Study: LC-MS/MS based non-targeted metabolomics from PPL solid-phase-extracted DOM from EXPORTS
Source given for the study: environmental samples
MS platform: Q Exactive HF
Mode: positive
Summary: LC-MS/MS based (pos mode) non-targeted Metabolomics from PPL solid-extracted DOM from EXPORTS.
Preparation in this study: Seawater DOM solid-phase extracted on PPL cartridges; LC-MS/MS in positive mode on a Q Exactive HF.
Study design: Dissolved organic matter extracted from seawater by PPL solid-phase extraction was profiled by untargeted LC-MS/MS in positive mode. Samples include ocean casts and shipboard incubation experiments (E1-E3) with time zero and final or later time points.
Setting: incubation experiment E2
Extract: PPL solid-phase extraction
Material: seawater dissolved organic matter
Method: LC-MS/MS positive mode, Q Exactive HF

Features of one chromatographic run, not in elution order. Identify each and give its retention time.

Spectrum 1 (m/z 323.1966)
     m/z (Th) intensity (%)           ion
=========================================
      69.0705            29       C5H9+
      96.0448            19     C5H6NO+
      96.0813            10     C6H10N+
      97.0654             3
     114.0917            25    C6H12NO+
     132.1021             3
     164.1072            11 C10H14NO+ loss of C7H13NO3
     189.0913             2
     191.1182            24 C11H15N2O+ loss of C6H12O3
     192.1020           100 C11H14NO2+ loss of C6H13NO2
     217.8460             2
     228.1596            11 C12H22NO3+ loss of C5H5NO
     231.1013             3
     305.1860             3
     323.1970             9   precursor
Call: Ion C17H27N2O4+, likely [M+H]+ of C17H26N2O4; structure open. Elutes at 240 s.

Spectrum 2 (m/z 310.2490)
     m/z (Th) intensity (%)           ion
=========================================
      57.0706             2
      74.0970             3
      85.0653             2
      96.0812            10     C6H10N+
     113.1077            21 C6H13N2+ loss of C11H19NO2
     114.0916           100 C6H12NO+ loss of C11H20N2O
     208.1802             6
     209.1651            35 C12H21N2O+ loss of C5H11NO
     226.1678             2
     226.1916            25 C12H24N3O+ loss of C5H8O
     310.2492             7   precursor
Call: Ion C17H32N3O2+, likely [M+H]+ of C17H31N3O2; structure open. Elutes at 328 s.

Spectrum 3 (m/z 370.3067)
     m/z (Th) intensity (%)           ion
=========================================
      60.0815             2
      74.0971            12     C4H12N+
      86.0606             2
      96.0813             5     C6H10N+
     113.1078             3
     114.0917           100    C6H12NO+
     115.0757             2
     155.1544             5    C9H19N2+
     156.1385            50    C9H18NO+
     170.1542             8   C10H20NO+
     173.1650            20 C9H21N2O+ loss of C11H19NO2
     187.1803             3
     197.1651             2
     209.1649             5 C12H21N2O+ loss of C8H19NO2
     228.1593             2
     268.2386             8 C15H30N3O+ loss of C5H10O2
     269.2224            20 C15H29N2O2+ loss of C5H11NO
     283.2378             3
     286.2490            13 C15H32N3O2+ loss of C5H8O
     300.2655             2
     352.2963             3
     370.3077            11   precursor
Call: Ion C20H40N3O3+, likely [M+H]+ of C20H39N3O3; structure open. Class: Fatty Acyls. Elutes at 333 s.

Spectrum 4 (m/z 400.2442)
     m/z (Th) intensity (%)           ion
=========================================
      69.0705             5       C5H9+
      74.0971             3
      96.0813            13     C6H10N+
     114.0917           100    C6H12NO+
     142.0864             3
     159.1130             5  C7H15N2O2+
     209.1650            10 C12H21N2O+ loss of C7H13NO5
     227.1755             7 C12H23N2O2+ loss of C7H11NO4
     228.1595            15 C12H22NO3+ loss of C7H12N2O3
     255.1703            67 C13H23N2O3+ loss of C6H11NO3
     272.1970             3
     382.2338             3
Call: Ion formula probably C19H34N3O6+. This ion alone may not settle the call. Elutes at 227 s.

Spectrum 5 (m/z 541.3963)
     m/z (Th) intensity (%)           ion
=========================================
      52.0332             4
      74.0971            16     C4H12N+
      83.0499             5      C5H7O+
      96.0813            14     C6H10N+
     111.0451             6     C6H7O2+
     114.0916           100    C6H12NO+
     132.1026             5   C6H14NO2+
     206.1174            16  C12H16NO2+
     217.7696            13
     223.1458             5 C12H19N2O2+
     224.1279            33
     227.1765             9 C12H23N2O2+
     228.1592            36
     245.1857            10
     303.3236             4
     318.2240             3
     336.2300             5 C18H30N3O3+
     337.2133             9 C18H29N2O4+
     341.2452             9 C18H33N2O4+
     436.2841             4
     450.2960            22
     468.3069            66 C24H42N3O6+ loss of C4H11N
Call: Composition C28H53N4O6+; not identified further. This ion alone may not settle the call. Elutes at 275 s.

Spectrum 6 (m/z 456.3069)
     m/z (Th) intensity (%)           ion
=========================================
      69.0705             4       C5H9+
      74.0970            19     C4H12N+
      82.0657             4
      96.0812            31     C6H10N+
     100.0761            25    C5H10NO+
     110.0604             7     C6H8NO+
     114.0916           100    C6H12NO+
     154.0863            11   C8H12NO2+
     194.1175             5  C11H16NO2+
     195.1492            17  C11H19N2O+
     206.1174             6  C12H16NO2+
     222.1599             7  C12H20N3O+
     223.1442            11 C12H19N2O2+
     224.1285             4  C12H18NO3+
     228.1594             5  C12H22NO3+
     241.1547            21 C12H21N2O3+
     242.1389             5  C12H20NO4+
     307.2018             5 C17H27N2O3+ loss of C6H15NO3
     336.2274             5
     354.2385            20
     355.2221            18
     372.2489             7
Call: Ion formula probably C23H42N3O6+. This ion alone may not settle the call. Elutes at 343 s.

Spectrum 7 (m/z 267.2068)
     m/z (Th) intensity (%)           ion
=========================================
      57.0705             4       C4H9+
      69.0706             2
      70.0658            39 C4H8N+ loss of C11H19NO2
      74.0970            10 C4H12N+ loss of C11H15NO2
      98.0603             3
     110.0607             3
     114.0917           100 C6H12NO+ loss of C9H15NO
     152.1072            25 C9H14NO+ loss of C6H13NO
     166.1229             6 C10H16NO+ loss of C5H11NO
     170.1546             2
     176.1074             7
     193.1340             2
     194.1178            14 C11H16NO2+ loss of C4H11N
     267.2065             5   precursor
Call: Composition C15H27N2O2+; not identified further. Elutes at 330 s.

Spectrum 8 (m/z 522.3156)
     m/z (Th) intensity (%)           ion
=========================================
      57.0704             8       C4H9+
      74.0970            54     C4H12N+
     114.0914             7    C6H12NO+
     144.1707             4
     217.8017            23
     220.8588             4
     303.3279             5
     522.3151           100   precursor
Call: Ion C25H45N3NaO7+, likely [M+Na]+ of C25H45N3O7; structure open. This ion alone may not settle the call. Elutes at 302 s.

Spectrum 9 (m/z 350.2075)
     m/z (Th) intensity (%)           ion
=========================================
      69.0706            10       C5H9+
      74.0972             8     C4H12N+
      79.0548             3
      96.0812           100     C6H10N+
     105.0453             8     C6H5N2+
     114.0917            45    C6H12NO+
     115.0758             5    C6H11O2+
     115.0948             3
     124.0394             2
     132.1019             8   C6H14NO2+
     218.1290            10 C12H16N3O+ loss of C6H12O3
     219.1130            19 C12H15N2O2+ loss of C6H13NO2
     228.1595             9 C12H22NO3+ loss of C6H6N2O
     304.1572             2
     332.1514             3
     332.1976             3
     350.2065             5   precursor
Call: Ion C18H28N3O4+, likely [M+H]+ of C18H27N3O4; structure open. Class: Pyridines and derivatives. Elutes at 291 s.
Structure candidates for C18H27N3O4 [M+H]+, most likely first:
- O=C(O)CCCCCNC(=O)CCCCCNC(=O)c1ccccn1 (in silico): 21%
- other: 79%

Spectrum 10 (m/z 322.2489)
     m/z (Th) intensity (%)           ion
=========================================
      69.0706             8       C5H9+
      74.0970             6     C4H12N+
      79.0546             3       C6H7+
      96.0813            73     C6H10N+
     113.1078             6    C6H13N2+
     114.0918            27    C6H12NO+
     161.0959             2
     209.1651            12 C12H21N2O+ loss of C6H11NO
     219.2769             3
     230.0862             2
     258.1143             3
     262.1073             2
     276.1254             3
     303.3358             2
     304.1192             5
     304.1557             2
     322.2484           100   precursor
Call: Composition C18H32N3O2+; not identified further. Elutes at 210 s.
Structure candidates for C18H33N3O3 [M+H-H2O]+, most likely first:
- O=C1CCCCCNC(=O)CCCCCNC(=O)CCCCCN1: 13%
- other: 87%

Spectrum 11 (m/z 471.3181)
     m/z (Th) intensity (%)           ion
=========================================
      69.0705             3
      96.0812             8     C6H10N+
     100.0761             3
     113.1076             3
     114.0917           100    C6H12NO+
     131.1181             8   C6H15N2O+
     209.1650             4  C12H21N2O+
     210.1131             2
     214.1438             4  C11H20NO3+
     226.1914             4  C12H24N3O+
     227.1755            26 C12H23N2O2+
     228.1595            16  C12H22NO3+
     244.2020             8 C12H26N3O2+
     327.2283             4
     340.2596            15 C18H34N3O3+ loss of C5H9NO3
     341.2443             4 C18H33N2O4+ loss of C5H10N2O2
     357.2865             3
     453.3070             6
     471.3117             2
Call: Ion C23H43N4O6+, likely [M+H]+ of C23H42N4O6; structure open. Class: Fatty Acyls. Elutes at 205 s.
Structure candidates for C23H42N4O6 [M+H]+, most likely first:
- NC(=O)CCCCCNC(=O)CCCCCNC(=O)CCCCCNC(=O)CCCC(=O)O (in silico): 10%
- other: 90%

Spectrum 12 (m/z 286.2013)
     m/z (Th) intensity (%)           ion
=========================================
      67.0549            18       C5H7+
      81.0707             3
     102.0917             3
     109.1015            81 C8H13+ loss of C7H15NO4
     114.0916           100 C6H12NO+ loss of C9H16O3
     121.1010             5 C9H13+ loss of C6H15NO4
     132.1019            15 C6H14NO2+ loss of C9H14O2
     137.0963             6 C9H13O+ loss of C6H15NO3
     138.1276             2
     140.1438             6 C9H18N+ loss of C6H10O4
     155.1072             4
     166.1226             7 C10H16NO+ loss of C5H12O3
     167.1068             3
     185.1178             3
     222.1862             2
     286.2023             2   precursor
Call: Composition C15H28NO4+; not identified further. Elutes at 316 s.

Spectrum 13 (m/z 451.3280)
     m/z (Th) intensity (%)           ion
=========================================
      69.0704             6       C5H9+
      74.0969            16     C4H12N+
      95.0497            41      C6H7O+
      96.0812            75     C6H10N+
     113.1073             4
     114.0917            96    C6H12NO+
     119.0854             4      C9H11+
     131.1180            12   C6H15N2O+
     149.0596             9     C9H9O2+
     190.1220             6
     191.1062             9
     207.1498            16  C12H19N2O+
     208.1334           100  C12H18NO2+
     209.1631             4
     226.1912            11
     227.1754            31 C12H23N2O2+
     228.1599            19  C12H22NO3+
     244.2022            17 C12H26N3O2+
     320.2321             8
     321.2163             9
     434.2993             6
     451.3290            32   precursor
Call: Composition C24H43N4O4+; not identified further. Elutes at 301 s.
Structure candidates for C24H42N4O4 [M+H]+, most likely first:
- O=C1CCCCCNC(=O)CCCCCNC(=O)CCCCCNC(=O)CCC=CCN1 (in silico): 10%
- other: 90%

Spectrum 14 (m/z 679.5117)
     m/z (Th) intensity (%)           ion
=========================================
      69.0705             4       C5H9+
      96.0812            24     C6H10N+
     113.1076            11    C6H13N2+
     114.0916           100    C6H12NO+
     209.1649            57  C12H21N2O+
     226.1914            18  C12H24N3O+
     227.1756            11 C12H23N2O2+
     228.1594            33  C12H22NO3+
     321.2649             5   C17H37O5+
     322.2488            39 C16H30N6O+•
     339.2756            12 C18H35N4O2+
     340.2602             4
     341.2434            13 C16H31N5O3+•
     434.3494             4
     435.3325            19
     452.3591             7
     453.3432             3
     454.3271             4
     548.4174            17 C30H54N5O4+ loss of C6H13NO2
     566.4282             9 C30H56N5O5+ loss of C6H11NO
     661.5011            43
     679.5116            76   precursor
Call: Composition C36H67N6O6+; not identified further. This ion alone may not settle the call. Elutes at 281 s.

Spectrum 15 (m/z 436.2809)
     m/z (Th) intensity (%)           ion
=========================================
      69.0706            19       C5H9+
      74.0971            15     C4H12N+
      96.0449            15     C5H6NO+
      96.0809             4
      97.0656             2
     114.0916            26    C6H12NO+
     164.1074             8   C10H14NO+
     191.1181            17  C11H15N2O+
     192.1019           100  C11H14NO2+
     209.1642             3
     227.1745             2
     228.1595            31  C12H22NO3+
     245.1854             4
     304.2021             7 C17H26N3O2+ loss of C6H12O3
     305.1854             3
     341.2430             3
     418.2707             5 C23H36N3O4+ loss of H2O
     436.2814            13   precursor
Call: Ion C23H38N3O5+, likely [M+H]+ of C23H37N3O5; structure open. Class: Fatty Acyls. Elutes at 270 s.

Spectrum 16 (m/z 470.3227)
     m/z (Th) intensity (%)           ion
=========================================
      69.0705             2
      74.0971             7     C4H12N+
      95.0496             4
      96.0812             9     C6H10N+
     113.1078             3
     114.0916           100    C6H12NO+
     132.1019             5   C6H14NO2+
     208.1333            14  C12H18NO2+
     209.1649             3
     227.1755             9 C12H23N2O2+
     228.1595            26  C12H22NO3+
     245.1860             9 C12H25N2O3+
     320.2334             2
     340.2592             3
     341.2435            11 C18H33N2O4+ loss of C6H11NO2
     358.2705             3
     452.3116             8
Call: Ion formula probably C24H44N3O6+. Elutes at 261 s.

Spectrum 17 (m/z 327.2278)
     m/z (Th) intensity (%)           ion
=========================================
      69.0706             5       C5H9+
      96.0813            10     C6H10N+
      97.0653             5      C6H9O+
      98.9849             4
     100.0762            18    C5H10NO+
     112.0760            33    C6H10NO+
     114.0916           100    C6H12NO+
     119.0857             4
     126.0918             6    C7H12NO+
     130.0863             5 C6H12NO2+ loss of C11H19NO2
     132.1020             8 C6H14NO2+ loss of C11H17NO2
     168.1386             5 C10H18NO+ loss of C7H13NO3
     178.1227            29 C11H16NO+ loss of C6H15NO3
     182.1542            10 C11H20NO+ loss of C6H11NO3
     192.1385            32 C12H18NO+ loss of C5H13NO3
     195.1488            12
     196.1335            55 C11H18NO2+ loss of C6H13NO2
     209.1647            10 C12H21N2O+ loss of C5H10O3
     210.1490            55 C12H20NO2+ loss of C5H11NO2
     226.1449             6 C12H20NO3+ loss of C5H11NO
     243.1706             8 C12H23N2O3+ loss of C5H8O
     303.3276             4
Call: Composition C17H31N2O4+; not identified further. Elutes at 275 s.

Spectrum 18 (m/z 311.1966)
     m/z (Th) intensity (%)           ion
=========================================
      69.0705             5       C5H9+
      70.0658             9      C4H8N+
      79.0548             5       C6H7+
      84.0449            20     C4H6NO+
      96.0449            22     C5H6NO+
      96.0812             3
      97.0653             4
     114.0916            48 C6H12NO+ loss of C10H15NO3
     124.1122             3
     132.1021            10 C6H14NO2+ loss of C10H13NO2
     134.0965             4 C9H12N+ loss of C7H15NO4
     151.1230             3
     152.1070            77 C9H14NO+ loss of C7H13NO3
     162.0914            28 C10H12NO+ loss of C6H15NO3
     166.1225             4 C10H16NO+ loss of C6H11NO3
     179.1181            16 C10H15N2O+ loss of C6H12O3
     180.1019           100 C10H14NO2+ loss of C6H13NO2
     311.1974             6   precursor
Call: Composition C16H27N2O4+; not identified further. Elutes at 245 s.

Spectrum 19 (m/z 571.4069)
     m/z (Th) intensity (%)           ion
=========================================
      64.0679             3
      74.0971             8     C4H12N+
      96.0813            14     C6H10N+
     114.0916           100    C6H12NO+
     132.1019             8   C6H14NO2+
     179.1092             4
     209.1644            12
     227.1753            12 C12H23N2O2+
     228.1593            41
     245.1871            12 C12H25N2O3+
     303.3307            11
     322.2475             5
     327.2285             7 C17H31N2O4+
     340.2618             5
     341.2426            17
     352.8559             3
     358.2709            11 C18H36N3O4+
     385.0589             3
     471.3540            22
     533.4599             3
     553.3972            57 C29H53N4O6+ loss of H2O
     571.4105             5   precursor
Call: Ion C29H55N4O7+, likely [M+H]+ of C29H54N4O7; structure open. Elutes at 261 s.
Structure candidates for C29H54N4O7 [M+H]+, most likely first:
- CC(C)(C)OC(=O)NCCCCCC(=O)NCCCCCC(=O)NCCCCCC(=O)NCCCCCC(=O)O: 43%
- other: 57%

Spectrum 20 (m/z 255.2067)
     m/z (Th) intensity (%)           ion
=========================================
      57.0706             5 C4H9+ loss of C10H18N2O2
      58.0658             9 C3H8N+ loss of C11H19NO2
      84.0449             4
      85.0653             3
     114.0916           100 C6H12NO+ loss of C8H15NO
     153.1388             4
     154.1227            47 C9H16NO+ loss of C5H11NO
     171.1492            25 C9H19N2O+ loss of C5H8O
     255.2067             7   precursor
Call: Composition C14H27N2O2+; not identified further. Elutes at 290 s.

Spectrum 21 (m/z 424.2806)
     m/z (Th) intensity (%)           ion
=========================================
      57.0706             8       C4H9+
      70.0657             5      C4H8N+
      74.0971           100     C4H12N+
      84.0450            11     C4H6NO+
      96.0449            11     C5H6NO+
     114.0917            61    C6H12NO+
     132.1019             5   C6H14NO2+
     152.1073            31    C9H14NO+
     162.0916            14   C10H12NO+
     179.1188             6  C10H15N2O+
     180.1020            60  C10H14NO2+
     218.9138            14
     227.1761             7 C12H23N2O2+ loss of C10H15NO3
     228.1599            44 C12H22NO3+ loss of C10H16N2O2
     245.1846             6
     292.2039             5
     300.1292             5
     342.1375             4
     355.2221             4
     360.1493             6
     388.1415             5
     424.2764             8
Call: Composition C22H38N3O5+; not identified further. Elutes at 230 s.

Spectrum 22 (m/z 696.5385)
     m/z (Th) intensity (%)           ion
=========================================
      96.0813            13     C6H10N+
     113.1076             5    C6H13N2+
     114.0916            57    C6H12NO+
     131.1181             4   C6H15N2O+
     209.1648            31  C12H21N2O+
     217.2561             6
     226.1910            11
     227.1758            22 C12H23N2O2+
     228.1592            12
     244.2026             6 C12H26N3O2+
     322.2495            16 C18H32N3O2+
     339.2755             5
     340.2603            11 C18H34N3O3+
     357.2870             7 C18H37N4O3+
     452.3604             4 C24H46N5O3+
     453.3448             9 C24H45N4O4+
     470.3675             8 C19H48N7O6+
     566.4315             6
     583.4557            11 C30H59N6O5+ loss of C6H11NO
     678.5269             6
     679.5152             5 C36H67N6O6+ loss of NH3
     696.5381           100   precursor
Call: Ion C36H70N7O6+, likely [M+H]+ of C36H69N7O6; structure open. Elutes at 201 s.
Structure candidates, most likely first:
- NCCCCCC(=O)NCCCCCC(=O)NCCCCCC(=O)NCCCCCC(=O)NCCCCCC(=O)NCCCCCC(N)=O as [M+H]+ (in silico): 19%
- O=C1CCCCCNC(=O)CCCCCNC(=O)CCCCCNC(=O)CCCCCNC(=O)CCCCCNC(=O)CCCCCN1 as [M+NH4]+: 3%
- other: 78%

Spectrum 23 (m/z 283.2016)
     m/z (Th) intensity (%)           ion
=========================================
      69.0705             7       C5H9+
      96.0813             3
     113.1076            10 C6H13N2+ loss of C9H14O3
     114.0916           100 C6H12NO+ loss of C9H15NO2
     115.0757             2
     169.1336             5 C9H17N2O+ loss of C6H10O2
     228.1593            11 C12H22NO3+ loss of C3H5N
Call: Ion formula probably C15H27N2O3+. This ion alone may not settle the call. Elutes at 216 s.
